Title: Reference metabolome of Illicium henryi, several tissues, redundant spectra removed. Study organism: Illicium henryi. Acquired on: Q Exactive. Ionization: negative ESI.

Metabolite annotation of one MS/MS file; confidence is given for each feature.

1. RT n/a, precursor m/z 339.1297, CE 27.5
strong (>30%): 59.0138 [C2H3O2-] 117.0558 [C5H9O3-]
medium (5-30%): 71.0138 [C3H3O2-] 101.0245 [C4H5O3-] 113.0246 [C5H5O3-]
weak (<5%): 73.0296 [C3H5O2-] 83.0140 85.0297 89.0244 119.0350 131.0351 159.0657 161.0457
ID: Ion formula C13H23O10-; adduct and structure open.

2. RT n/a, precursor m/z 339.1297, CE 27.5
strong (>30%): 59.0139 [C2H3O2-] 117.0557 [C5H9O3-]
medium (5-30%): 71.0138 [C3H3O2-] 101.0245 [C4H5O3-] 113.0245 [C5H5O3-]
weak (<5%): 73.0296 [C3H5O2-] 75.0087 83.0140 [C4H3O2-] 85.0298 [C4H5O2-] 89.0246 [C3H5O3-] 95.0138 [C5H3O2-] 119.0350 [C4H7O4-] 159.0663 [C7H11O4-] 189.0775
ID: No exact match. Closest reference: Trehalose, OCC1OC(OC2OC(CO)C(O)C(O)C2O)C(O)C(O)C1O ([M-H]- 341.1089), shifted by -1.9793 (+CH2 -O). That gives C13H24O10 ([M-H]-). The scaffold is a hypothesis.

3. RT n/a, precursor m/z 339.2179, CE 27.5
strong (>30%): 125.0972 [C8H13O-] 187.0978 [C9H15O4-] 339.2180 [C19H31O5- (precursor)]
medium (5-30%): 59.0138 [C2H3O2-] 97.0659 [C6H9O-] 123.0815 [C8H11O-]
weak (<5%): 57.0345 [C3H5O-] 167.1081 169.0872 169.1235 [C10H17O2-]
ID: C19H31O5-; most likely C19H32O5 as [M-H]-. No structure assigned.

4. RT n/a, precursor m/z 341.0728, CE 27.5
strong (>30%): 59.0138 [C2H3O2-] 89.0244 [C3H5O3-] 149.0456 [C5H9O5-]
medium (5-30%): 71.0138 [C3H3O2-] 73.0294 [C3H5O2-] 75.0087 [C2H3O3-] 101.0244 [C4H5O3-] 131.0350 [C5H7O4-] 191.0561 [C7H11O6-]
weak (<5%): 72.9931 85.0296 [C4H5O2-] 87.0089 96.9602 103.0403 113.0245 119.0350 [C4H7O4-] 133.0143 161.0457 179.0565 [C6H11O6-] 189.0916
ID: Level 4: C11H18O12 | [M-H]-.

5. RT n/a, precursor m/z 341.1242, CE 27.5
strong (>30%): 164.0480 [C9H8O3-•] 179.0714 [C10H11O3-]
weak (<5%): 59.0138 [C2H3O2-] 341.1242 [C16H21O8- (precursor)]
ID: C16H21O8-; most likely C16H22O8 as [M-H]-. No structure assigned. Class: Organooxygen compounds.
Structure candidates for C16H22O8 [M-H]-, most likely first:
- Sphalleroside A, C=CCc1cc(O)c(OC)c(OC2OC(CO)C(O)C(O)C2O)c1 0.11
- C=CCc1cc(O)c(OC2OC(CO)C(O)C(O)C2O)c(OC)c1 (in silico) 0.06
- coniferin, COc1cc(C=CCO)ccc1OC1OC(CO)C(O)C(O)C1O 0.06
- C=CCc1cc(OC)c(O)c(OC2OC(CO)C(O)C(O)C2O)c1 (in silico) 0.05
- other 0.72
